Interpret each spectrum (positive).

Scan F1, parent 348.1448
MAIN PEAKS, 10-100%: 225.0912 [C15H13O2+] / 285.1117 [C17H17O4+ (loss of CH5NO2)] / 107.0492 [C7H7O+] / 267.1015 [C17H15O3+ (loss of CH7NO3)] / 286.1151 / 226.0944 / 189.0549 [C11H9O3+] | OTHER PEAKS, 0-10%: 295.0964 [C18H15O4+ (loss of 2 H2O + NH3)] / 86.0968 / 84.0809 / 268.1052 / 108.0526 / 249.0912 [C17H13O2+ (loss of CH9NO4)] / 123.0442 [C7H7O2+] / 176.1431 [C12H18N+] / 173.0595 [C11H9O2+] / 70.0656 / 131.0493 [C9H7O+]
Call: Likely formula C18H18O6 ([M+NH4]+, ion C18H22NO6+). (p = 0.99). RT 2.8 min.

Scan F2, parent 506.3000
MAIN PEAKS, 10-100%: 86.0965 [C5H12N+] / 276.1338 [C14H18N3O3+] / 101.0710 [C4H9N2O+] / 72.0810 [C4H10N+] / 70.0654 [C4H8N+] / 277.1162 [C9H17N4O6+] / 185.1648 [C10H21N2O+] / 120.0807 [C8H10N+] / 166.0866 [C9H12NO2+] / 84.0445 [C4H6NO+] / 294.1439 [C14H20N3O4+] / 231.1127 [C13H15N2O2+] / 213.1595 [C11H21N2O2+] / 84.0809 [C5H10N+] / 341.2179 [C16H29N4O4+] | OTHER PEAKS, 0-10%: 228.1351 [C10H18N3O3+] / 423.3214 / 136.0757 [C8H10NO+]
Call: Likely formula C25H39N5O6 ([M+H]+, ion C25H40N5O6+). Class: Polypeptides. (p = 0.94). RT 2.5 min.
Candidates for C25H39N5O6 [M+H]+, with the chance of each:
  CCC(C)C(N)C(=O)NC(C(=O)NC(CCC(N)=O)C(=O)NC(Cc1ccccc1)C(=O)O)C(C)C (in silico) 0.15
  not listed 0.85

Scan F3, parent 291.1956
MAIN PEAKS, 10-100%: 291.1940 [precursor] / 81.0701 [C6H9+] / 109.0649 [C7H9O+] / 273.1848 [C18H25O2+ (loss of H2O)] / 135.0803 [C9H11O+] / 99.0442 [C5H7O2+] / 121.0649 [C8H9O+] / 119.0856 [C9H11+] / 105.0700 [C8H9+] / 95.0855 [C7H11+] / 149.0963 [C10H13O+] / 67.0547 [C5H7+] / 131.0854 [C10H11+] / 145.1014 [C11H13+] / 79.0544 [C6H7+] / 93.0700 [C7H9+] / 81.0338 [C5H5O+] / 147.1171 [C11H15+]
Call: Composition C18H27O3+; not identified further. (p = 1.00). RT 2.9 min.

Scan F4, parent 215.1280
MAIN PEAKS, 10-100%: 133.1012 [C10H13+ (loss of CH6O4)] / 151.1119 [C10H15O+ (loss of CH2O2 + H2O)] / 215.1279 [precursor] / 109.1012 [C8H13+] / 91.0543 [C7H7+] / 161.0962 [C11H13O+ (loss of 3 H2O)] / 179.1068 [C11H15O2+ (loss of 2 H2O)] / 107.0856 [C8H11+] / 134.1045 / 105.0700 [C8H9+] | OTHER PEAKS, 0-10%: 81.0700 [C6H9+] / 152.1151 / 67.0546 [C5H7+] / 169.1225 [C10H17O2+ (loss of CH2O2)] / 93.0700 [C7H9+] / 143.0857 [C11H11+ (loss of H8O4)] / 197.1174 [C11H17O3+ (loss of H2O)] / 123.1164 [C9H15+ (loss of C2H4O4)]
Call: Composition C11H19O4+; not identified further. (p = 1.00). RT 2.7 min.

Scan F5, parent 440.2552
MAIN PEAKS, 10-100%: 147.0441 [C9H7O2+] / 72.0811 [C4H10N+] / 201.0545 [C12H9O3+] / 204.1020 [C12H14NO2+] / 440.2539 [precursor] / 256.0604 [C14H10NO4+] / 206.1177 [C12H16NO2+] / 86.0966 [C5H12N+] / 294.2172 [C16H28N3O2+] / 323.0909 / 70.0655 [C4H8N+] / 422.1600 / 298.1073 [C17H16NO4+] / 215.1388 [C10H19N2O3+] / 277.1901 [C16H25N2O2+] / 202.0579 / 203.1180 [C12H15N2O+] / 257.0633
Call: Likely formula C25H33N3O4 ([M+H]+, ion C25H34N3O4+). (p = 0.94). RT 2.4 min.
Candidates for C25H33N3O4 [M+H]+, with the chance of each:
  O=C(C=Cc1ccc(O)cc1)NCCCNCCCCNC(=O)CCc1ccc(O)cc1 (in silico) 0.09
  NCCCCN(CCCNC(=O)C=Cc1ccc(O)cc1)C(=O)CCc1ccc(O)cc1 (in silico) 0.03
  not listed 0.88

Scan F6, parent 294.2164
MAIN PEAKS, 10-100%: 206.1177 [C12H16NO2+ (loss of C4H12N2)] / 72.0811 [C4H10N+] / 294.2173 [precursor] / 277.1903 [C16H25N2O2+ (loss of NH3)] / 213.1124 / 207.1209 / 107.0491 [C7H7O+] / 84.0810 [C5H10N+] / 223.1445 [C12H19N2O2+ (loss of C4H9N)] | OTHER PEAKS, 0-10%: 231.0546 / 86.0966 [C5H12N+] / 125.0960 [C8H13O+] / 70.0654 [C4H8N+] / 278.1934 / 276.1600 / 189.1117 / 120.0813 [C8H10N+]
Call: Composition C16H28N3O2+; not identified further. (p = 1.00). RT 2.3 min.

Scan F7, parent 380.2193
MAIN PEAKS, 10-100%: 187.1441 [C9H19N2O2+] / 86.0965 [C5H12N+] / 120.0444 [C7H6NO+] / 215.1392 [C10H19N2O3+] / 101.0710 [C4H9N2O+] / 188.1475 | OTHER PEAKS, 0-10%: 120.0808 [C8H10N+] / 74.0603 [C3H8NO+] / 142.1227 [C8H16NO+] / 72.0810 [C4H10N+] / 70.0654 [C4H8N+] / 317.1130 / 166.0862 [C9H12NO2+] / 84.0809 [C5H10N+] / 143.1173 [C7H15N2O+]
Call: Likely formula C19H29N3O5 ([M+H]+, ion C19H30N3O5+). Class: Polypeptides. (p = 0.98). RT 2.4 min.
Candidates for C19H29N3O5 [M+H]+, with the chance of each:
  Thr-Ile-Phe, CCC(C)C(NC(=O)C(N)C(C)O)C(=O)NC(Cc1ccccc1)C(=O)O 0.44
  Thr-Leu-Phe, CC(C)CC(NC(=O)C(N)C(C)O)C(=O)NC(Cc1ccccc1)C(=O)O 0.07
  not listed 0.49

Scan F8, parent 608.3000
MAIN PEAKS, 10-100%: 86.0965 [C5H12N+] / 70.0655 [C4H8N+] / 72.0811 [C4H10N+] / 234.1239 [C12H16N3O2+] / 136.0758 [C8H10NO+] / 120.0807 [C8H10N+] / 375.2032 / 84.0446 [C4H6NO+] / 262.1176 / 84.0809 [C5H10N+] / 177.0547 [C10H9O3+] / 141.1019 [C7H13N2O+] | OTHER PEAKS, 0-10%: 129.1020 [C6H13N2O+] / 185.1285 [C9H17N2O2+] / 213.0878 / 116.0706 [C5H10NO2+] / 110.0712 [C5H8N3+] / 173.1288 [C8H17N2O2+]
Call: Likely formula C27H41N7O9 ([M+H]+, ion C27H42N7O9+). Class: Polypeptides. (p = 0.94). RT 2.3 min.

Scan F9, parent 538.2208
MAIN PEAKS, 10-100%: 458.2650 [C25H36N3O5+ (loss of SO3)] / 72.0811 [C4H10N+] / 222.1127 [C12H16NO3+] / 206.1176 [C12H16NO2+] / 459.2675 / 187.1078 [C8H15N2O3+] / 86.0965 [C5H12N+] / 294.2170 [C16H28N3O2+] / 277.1902 [C16H25N2O2+] / 70.0655 [C4H8N+] | OTHER PEAKS, 0-10%: 221.1282 [C12H17N2O2+] / 107.0490 [C7H7O+] / 84.0809 [C5H10N+] / 207.1212 / 223.1164 / 136.0758 [C8H10NO+] / 441.2410 [C25H33N2O5+ (loss of H3NO3S)] / 310.2127 [C16H28N3O3+]
Call: Likely formula C25H35N3O8S ([M+H]+, ion C25H36N3O8S+). (p = 0.91). RT 2.2 min.

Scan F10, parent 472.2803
MAIN PEAKS, 10-100%: 236.1280 [C13H18NO3+] / 472.2805 [precursor] / 72.0811 [C4H10N+] / 206.1176 [C12H16NO2+] / 137.0597 [C8H9O2+] / 235.1440 [C13H19N2O2+] / 205.1335 [C12H17N2O+] / 237.1317 / 86.0965 [C5H12N+] / 107.0491 [C7H7O+] / 207.1211 / 455.2548 [C26H35N2O5+ (loss of NH3)] | OTHER PEAKS, 0-10%: 220.1337 [C13H18NO2+] / 306.2169 [C17H28N3O2+] / 277.1891 / 179.0703 [C10H11O3+] / 307.1988 / 112.1121 [C7H14N+]
Call: Likely formula C26H37N3O5 ([M+H]+, ion C26H38N3O5+). Class: Phenols. (p = 0.94). RT 2.4 min.
Candidates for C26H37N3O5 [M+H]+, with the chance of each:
  COc1cc(CCC(=O)NCCCN(CCCCN)C(=O)CCc2ccc(O)cc2)ccc1O (in silico) 0.12
  COc1cc(CCC(=O)N(CCCCN)CCCNC(=O)CCc2ccc(O)cc2)ccc1O (in silico) 0.05
  not listed 0.83

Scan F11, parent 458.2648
MAIN PEAKS, 10-100%: 458.2650 [precursor] / 206.1176 [C12H16NO2+] / 72.0811 [C4H10N+] / 222.1126 [C12H16NO3+] / 205.1336 [C12H17N2O+] / 221.1285 [C12H17N2O2+] / 107.0491 [C7H7O+] / 207.1210 / 441.2384 [C25H33N2O5+ (loss of NH3)] / 165.0547 [C9H9O3+] / 223.1161 | OTHER PEAKS, 0-10%: 123.0439 [C7H7O2+] / 276.2065 [C16H26N3O+] / 236.1279 [C13H18NO3+] / 220.1333 [C13H18NO2+] / 86.0966 [C5H12N+] / 293.1837 / 112.1121 [C7H14N+]
Call: Likely formula C25H35N3O5 ([M+H]+, ion C25H36N3O5+). Class: Phenols. (p = 0.99). RT 2.1 min.
Candidates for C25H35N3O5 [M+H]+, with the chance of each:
  NCCCCN(CCCNC(=O)CCc1ccc(O)cc1)C(=O)CCc1ccc(O)c(O)c1 (in silico) 0.10
  NCCCCN(CCCNC(=O)CCc1ccc(O)c(O)c1)C(=O)CCc1ccc(O)cc1 (in silico) 0.06
  not listed 0.84

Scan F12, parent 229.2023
MAIN PEAKS, 10-100%: 229.2024 [precursor] / 155.1179 [C8H15N2O+ (loss of C3H10N2)] / 212.1761 [C11H22N3O+ (loss of NH3)] / 112.1120 [C7H14N+] / 113.0710 [C5H9N2O+] / 84.0808 [C5H10N+] / 72.0810 [C4H10N+] / 220.0283 | OTHER PEAKS, 0-10%: 222.0438 / 172.1334 / 133.1008 / 129.1384 [C7H17N2+] / 86.0965 [C5H12N+] / 156.1215 / 70.0653 [C4H8N+] / 71.0493 [C4H7O+] / 163.9400
Call: Likely formula C11H24N4O ([M+H]+, ion C11H25N4O+). (p = 0.86). RT 2.1 min.
Candidates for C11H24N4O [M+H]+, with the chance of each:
  NCCCNCCCCN1CCCNC1=O (in silico) 0.15
  N-(3-aminopropyl)-N'-(3-isocyanatopropyl)butane-1,4-diamine, NCCCNCCCCNCCCN=C=O 0.03
  not listed 0.82

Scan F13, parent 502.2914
MAIN PEAKS, 10-100%: 236.1281 [C13H18NO3+] / 502.2912 [precursor] / 72.0811 [C4H10N+] / 86.0965 [C5H12N+] / 137.0596 [C8H9O2+] / 235.1440 [C13H19N2O2+] / 237.1316 | OTHER PEAKS, 0-10%: 179.0704 [C10H11O3+] / 70.0655 [C4H8N+] / 250.1436 [C14H20NO3+] / 306.2162 [C17H28N3O2+] / 307.1994 / 84.0809 [C5H10N+] / 120.0808 [C8H10N+] / 100.0757 [C5H10NO+] / 485.2649 [C27H37N2O6+ (loss of NH3)] / 324.2278 [C17H30N3O3+]
Call: Likely formula C27H39N3O6 ([M+H]+, ion C27H40N3O6+). Class: Phenols. (p = 0.97). RT 2.4 min.
Candidates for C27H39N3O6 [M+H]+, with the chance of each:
  COc1cc(CCC(=O)NCCCCNCCCNC(=O)CCc2ccc(O)c(OC)c2)ccc1O (in silico) 0.07
  COc1cc(CCC(=O)NCCCN(CCCCN)C(=O)CCc2ccc(O)c(OC)c2)ccc1O (in silico) 0.03
  not listed 0.90

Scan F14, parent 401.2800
MAIN PEAKS, 10-100%: 86.0965 [C5H12N+] / 72.0811 [C4H10N+] / 84.0445 [C4H6NO+] / 70.0655 [C4H8N+] / 171.1128 [C8H15N2O2+] / 101.0709 [C4H9N2O+] / 84.0809 [C5H10N+] / 143.1179 [C7H15N2O+] / 136.0757 [C8H10NO+] / 231.1706 [C11H23N2O3+] / 118.0860 [C5H12NO2+] | OTHER PEAKS, 0-10%: 207.1134 [C11H15N2O2+] / 110.0712 [C5H8N3+] / 87.0555 [C3H7N2O+] / 132.1021 [C6H14NO2+] / 116.0706 [C5H10NO2+] / 120.0807 [C8H10N+] / 157.1337 [C8H17N2O+]
Call: Likely formula C19H36N4O5 ([M+H]+, ion C19H37N4O5+). Class: Polypeptides. (p = 0.94). RT 2.3 min.

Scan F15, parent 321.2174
MAIN PEAKS, 10-100%: 321.2170 [precursor] / 84.0809 [C5H10N+] / 86.0966 [C5H12N+] / 150.1278 [C10H16N+] / 130.0862 [C6H12NO2+] / 70.0654 [C4H8N+] / 72.0811 [C4H10N+] | OTHER PEAKS, 0-10%: 136.0756 [C8H10NO+] / 120.0809 [C8H10N+] / 126.0914 [C7H12NO+] / 116.0704 [C5H10NO2+] / 60.0448 [C2H6NO+] / 84.0445 [C4H6NO+] / 110.0712 / 85.0647 [C5H9O+] / 279.2060 [C16H27N2O2+ (loss of C2H2O)] / 164.0702 [C9H10NO2+] / 172.0965 [C8H14NO3+]
Call: Likely formula C18H28N2O3 ([M+H]+, ion C18H29N2O3+). (p = 0.71). RT 2.2 min.

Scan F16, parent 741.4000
MAIN PEAKS, 10-100%: 70.0655 [C4H8N+] / 86.0965 [C5H12N+] / 120.0808 [C8H10N+] / 187.1073 [C8H15N2O3+] / 284.1390 [C16H18N3O2+] / 371.1700 / 256.1461 / 136.0759 [C8H10NO+] / 125.0708 [C6H9N2O+] / 72.0812 [C4H10N+] / 84.0446 [C4H6NO+] / 185.0916 [C8H13N2O3+] / 159.0919 [C10H11N2+] / 110.0710 [C5H8N3+] | OTHER PEAKS, 0-10%: 130.0651 [C9H8N+] / 557.2707 / 84.0809 [C5H10N+] / 215.1393 [C10H19N2O3+]
Call: Likely formula C36H52N8O9 ([M+H]+, ion C36H53N8O9+). Class: Polypeptides. (p = 0.94). RT 2.7 min.

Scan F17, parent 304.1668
MAIN PEAKS, 10-100%: 72.0811 [C4H10N+] / 188.0706 [C11H10NO2+] / 118.0498 / 205.0973 [C11H13N2O2+ (loss of C5H9NO)] / 159.0918 [C10H11N2+] / 287.1383 [C16H19N2O3+ (loss of NH3)] / 304.1674 [precursor] / 144.0807 [C10H10N+] / 132.0808 [C9H10N+] / 72.0447 / 86.0965 [C5H12N+] / 197.0443 / 170.0601 [C11H8NO+] / 189.0743 / 84.0809 [C5H10N+] / 130.0651 [C9H8N+] | OTHER PEAKS, 0-10%: 206.1014 / 120.0809 [C8H10N+]
Call: Formula C16H21N3O3, ion [M+H]+. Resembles Val-trp (CC(C)C(N)C(=O)NC(Cc1c[nH]c2ccccc12)C(=O)O) but not peak for peak; possibly an isomer. (Carboxylic acids and derivatives). RT 2.0 min.

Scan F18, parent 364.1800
MAIN PEAKS, 10-100%: 221.1538 [C14H21O2+] / 193.1587 [C13H21O+] / 126.0219 [C2H8NO3S+] / 120.0808 [C8H10N+] / 346.1683 [C16H28NO5S+ (loss of H2O)] / 86.0965 [C5H12N+] / 220.0643 [C8H14NO4S+] / 99.0805 [C6H11O+] / 222.1572 / 71.0859 [C5H11+] / 248.0948 [C10H18NO4S+] / 123.0805 [C8H11O+] / 70.0655 [C4H8N+] / 177.1276 [C12H17O+] / 95.0857 [C7H11+] / 232.0636 [C9H14NO4S+] / 79.0544 [C6H7+] / 175.1482 [C13H19+]
Call: Likely formula C16H29NO6S ([M+H]+, ion C16H30NO6S+). Class: Fatty Acyls. (p = 0.90). RT 2.6 min.
Candidates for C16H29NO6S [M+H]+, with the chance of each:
  CCCCCC(=O)CCC(=O)CCCCC(=O)NCCS(=O)(=O)O (in silico) 0.15
  CCCCCC(=O)CCCC(=O)CCCC(=O)NCCS(=O)(=O)O (in silico) 0.03
  not listed 0.82

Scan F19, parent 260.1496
MAIN PEAKS, 10-100%: 179.1067 [C11H15O2+ (loss of CH7NO3)] / 85.0286 [C4H5O2+] / 225.1122 [C12H17O4+ (loss of H2O + NH3)] / 165.0911 [C10H13O2+ (loss of C2H9NO3)] / 119.0855 [C9H11+] / 207.1016 [C12H15O3+ (loss of 2 H2O + NH3)] / 161.0962 [C11H13O+ (loss of CH9NO4)] / 189.0911 [C12H13O2+ (loss of H9NO3)] / 243.1222 [C12H19O5+ (loss of NH3)] / 180.1099 / 86.0966 [C5H12N+] / 95.0855 [C7H11+] / 70.0656 [C4H8N+] / 57.0704 [C4H9+] / 226.1161 | OTHER PEAKS, 0-10%: 133.1018 [C10H13+] / 84.0809 [C5H10N+] / 137.0960 [C9H13O+]
Call: Level 3: CAR 5:1;O | C12H21NO5 | [M+H]+. The places of the oxygens and of any double bond are not determined. RT 2.3 min.

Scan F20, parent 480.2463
MAIN PEAKS, 10-100%: 480.2466 [precursor] / 86.0965 [C5H12N+] / 72.0810 [C4H10N+] / 70.0654 [C4H8N+] / 136.0757 [C8H10NO+] | OTHER PEAKS, 0-10%: 120.0808 [C8H10N+] / 84.0446 [C4H6NO+] / 84.0810 [C5H10N+] / 110.0714 [C5H8N3+] / 101.0710 [C4H9N2O+] / 187.1079 [C8H15N2O3+] / 129.1021 [C6H13N2O+] / 130.0863 [C6H12NO2+] / 159.1132 [C7H15N2O2+] / 102.0549 [C4H8NO2+] / 74.0603 [C3H8NO+] / 173.1286 [C8H17N2O2+] / 251.1503 [C15H20N2Na+]
Call: Likely formula C25H35N3O5 ([M+Na]+, ion C25H35N3NaO5+). Class: Phenols. Another ion of the same compound would help confirm this. (p = 0.92). RT 2.1 min.

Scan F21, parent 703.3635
MAIN PEAKS, 10-100%: 86.0966 [C5H12N+] / 131.1181 [C6H15N2O+] / 260.0881 / 242.1499 [C11H20N3O3+] / 331.1250 / 145.0609 [C5H9N2O3+] / 225.1236 [C11H17N2O3+] | OTHER PEAKS, 0-10%: 70.0655 [C4H8N+] / 462.2191 / 208.0965 [C11H14NO3+] / 60.0449 [C2H6NO+] / 72.0811 [C4H10N+] / 101.0710 [C4H9N2O+] / 132.1020 [C6H14NO2+] / 84.0808 [C5H10N+]
Call: Likely formula C29H50N8O12 ([M+H]+, ion C29H51N8O12+). (p = 0.92). RT 2.0 min.

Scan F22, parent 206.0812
MAIN PEAKS, 10-100%: 160.0758 [C10H10NO+ (loss of CH2O2)] / 188.0706 [C11H10NO2+ (loss of H2O)] / 118.0651 [C8H8N+ (piece *c1c[nH]c2ccccc12)] / 146.0600 [C9H8NO+ (loss of C2H4O2)] / 130.0651 [C9H8N+ indolylmethyl (quinolinium)] / 206.0812 [precursor] / 170.0600 [C11H8NO+ (loss of 2 H2O)] / 132.0808 [C9H10N+ (piece *Cc1c[nH]c2ccccc12)] / 189.0741 / 144.0808 [C10H10N+ (loss of CH2O3)] / 161.0793 | OTHER PEAKS, 0-10%: 147.0636 / 119.0686 / 131.0690 / 171.0635
Call: C11H11NO3, seen as [M+H]+. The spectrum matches Indolelactic acid, O=C(O)C(O)Cc1c[nH]c2ccccc12 (MSI level 2). (Organoheterocyclic compounds > Indoles and derivatives). RT 2.4 min.

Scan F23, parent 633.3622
MAIN PEAKS, 10-100%: 70.0655 [C4H8N+] / 169.1336 [C9H17N2O+] / 197.1284 [C10H17N2O2+] / 413.2760 [C20H37N4O5+] / 72.0811 [C4H10N+] / 318.1446 [C16H20N3O4+] / 296.1960 [C15H26N3O3+] / 136.0757 [C8H10NO+] / 193.0972 [C10H13N2O2+] / 217.1548 [C10H21N2O3+] / 86.0966 [C5H12N+] | OTHER PEAKS, 0-10%: 417.2131 [C21H29N4O5+] / 170.1373 / 198.1320 / 516.2820 [C26H38N5O6+] / 389.2188 / 488.2859 [C25H38N5O5+] / 221.0921 [C11H13N2O3+]
Call: Likely formula C31H48N6O8 ([M+H]+, ion C31H49N6O8+). Class: Polypeptides. (p = 0.95). RT 2.6 min.
Candidates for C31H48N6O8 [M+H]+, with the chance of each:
  CC(C)C(NC(=O)C(NC(=O)C(NC(=O)C1CCCN1C(=O)C(Cc1ccc(O)cc1)NC(=O)CN)C(C)C)C(C)C)C(=O)O (in silico) 0.22
  not listed 0.78

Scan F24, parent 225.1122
MAIN PEAKS, 10-100%: 119.0855 [C9H11+] / 179.1066 [C11H15O2+ (loss of CH2O2)] / 165.0910 [C10H13O2+ (loss of C2H4O2)] / 161.0961 [C11H13O+ (loss of CH2O2 + H2O)] / 137.0961 [C9H13O+ (loss of C3H4O3)] / 133.1012 [C10H13+ (loss of C2H4O4)] / 91.0542 [C7H7+] / 120.0888 | OTHER PEAKS, 0-10%: 147.0804 [C10H11O+ (loss of C2H6O3)] / 189.0909 [C12H13O2+ (loss of 2 H2O)] / 117.0699 [C9H9+] / 125.0597 [C7H9O2+] / 180.1103 / 162.0994 / 166.0944
Call: Composition C12H17O4+; not identified further. (p = 1.00). RT 2.3 min.

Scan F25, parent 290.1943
MAIN PEAKS, 10-100%: 254.1750 [C14H24NO3+ (loss of 2 H2O)] / 272.1855 [C14H26NO4+ (loss of H2O)] / 62.0605 [C2H8NO+] / 236.1642 [C14H22NO2+ (loss of 3 H2O)] / 255.1793 / 81.0701 [C6H9+] / 147.1170 [C11H15+] / 273.1871 / 95.0858 [C7H11+] / 109.0645 [C7H9O+] / 84.0808 [C5H10N+] | OTHER PEAKS, 0-10%: 135.0805 [C9H11O+] / 86.0965 [C5H12N+] / 67.0546 [C5H7+] / 98.0601 [C5H8NO+] / 72.0810 [C4H10N+] / 175.1116 [C12H15O+] / 237.1486 [C14H21O3+ (loss of 2 H2O + NH3)]
Call: Likely formula C14H27NO5 ([M+H]+, ion C14H28NO5+). (p = 0.96). RT 2.5 min.

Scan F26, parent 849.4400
MAIN PEAKS, 10-100%: 169.0975 [C8H13N2O2+] / 70.0655 [C4H8N+] / 86.0966 [C5H12N+] / 173.1282 [C8H17N2O2+] / 387.2238 / 141.1021 [C7H13N2O+] / 120.0809 [C8H10N+] / 282.1816 [C14H24N3O3+] / 201.1237 [C9H17N2O3+] / 316.1515 / 72.0812 [C4H10N+] | OTHER PEAKS, 0-10%: 136.0756 [C8H10NO+] / 235.1085 [C12H15N2O3+] / 245.1281 [C14H17N2O2+] / 219.1341 / 110.0713 [C5H8N3+] / 157.1340 [C8H17N2O+] / 388.2254
Call: Likely formula C39H60N8O13 ([M+H]+, ion C39H61N8O13+). Class: Polypeptides. (p = 0.94). RT 2.9 min.

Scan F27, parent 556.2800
MAIN PEAKS, 10-100%: 86.0965 [C5H12N+] / 136.0757 [C8H10NO+] / 70.0655 [C4H8N+] / 72.0810 [C4H10N+] / 249.1600 [C14H21N2O2+] / 120.0808 [C8H10N+] / 280.1288 [C13H18N3O4+] / 263.1019 [C13H15N2O4+] / 84.0811 [C5H10N+] / 246.0748 / 277.1527 / 200.0704 [C12H10NO2+] / 110.0714 [C5H8N3+] | OTHER PEAKS, 0-10%: 87.0554 [C3H7N2O+] / 166.0863 [C9H12NO2+] / 221.0926 [C11H13N2O3+] / 116.0706 [C5H10NO2+] / 84.0444 [C4H6NO+]
Call: Composition C28H38N5O7+; not identified further. Class: Polypeptides. (p = 0.98). RT 2.5 min.

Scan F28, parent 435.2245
MAIN PEAKS, 10-100%: 215.1392 [C10H19N2O3+] / 70.0655 [C4H8N+] / 136.0757 [C8H10NO+] / 86.0966 [C5H12N+] / 193.0972 [C10H13N2O2+] / 72.0811 [C4H10N+] / 216.1425 / 120.0807 [C8H10N+] | OTHER PEAKS, 0-10%: 84.0810 [C5H10N+] / 110.0713 [C5H8N3+] / 116.0702 [C5H10NO2+] / 221.1285 [C12H17N2O2+]
Call: Likely formula C21H30N4O6 ([M+H]+, ion C21H31N4O6+). Class: Polypeptides. (p = 0.98). RT 2.0 min.
Candidates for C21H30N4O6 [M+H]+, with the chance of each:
  CC(C)C(NC(=O)C1CCCN1C(=O)C(Cc1ccc(O)cc1)NC(=O)CN)C(=O)O (in silico) 0.21
  not listed 0.79

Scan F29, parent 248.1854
MAIN PEAKS, 10-100%: 135.1168 [C10H15+] / 195.1379 [C12H19O2+ (loss of 2 H2O + NH3)] / 213.1486 [C12H21O3+ (loss of H2O + NH3)] / 177.1271 [C12H17O+ (loss of H9NO3)] / 149.1324 [C11H17+ (loss of CH9NO4)] / 124.0870 / 121.1012 [C9H13+] / 81.0701 [C6H9+] / 133.1011 [C10H13+] / 93.0698 [C7H9+] / 136.1201 / 167.1432 [C11H19O+ (loss of CH7NO3)] | OTHER PEAKS, 0-10%: 97.0648 [C6H9O+] / 67.0547 [C5H7+] / 95.0854 [C7H11+] / 188.0708 / 107.0854 [C8H11+] / 84.0808
Call: Likely formula C12H22O4 ([M+NH4]+, ion C12H26NO4+). (p = 0.94). RT 2.3 min.

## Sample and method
Organism: Mus musculus
Mass spectrometer: Q Exactive
Preparation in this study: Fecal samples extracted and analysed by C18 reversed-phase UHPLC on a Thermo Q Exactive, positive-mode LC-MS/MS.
Sample: treatment: sleep disruption; strain: C57BL/6N; material: feces; medium: regular chow diet; latitude and longitude as deposited: 42.06 N, 87.67 W; method: C18 RP UHPLC, Q Exactive, positive mode; time: day 4 of sleep disruption
Project: ONR MouseStudy
Accession: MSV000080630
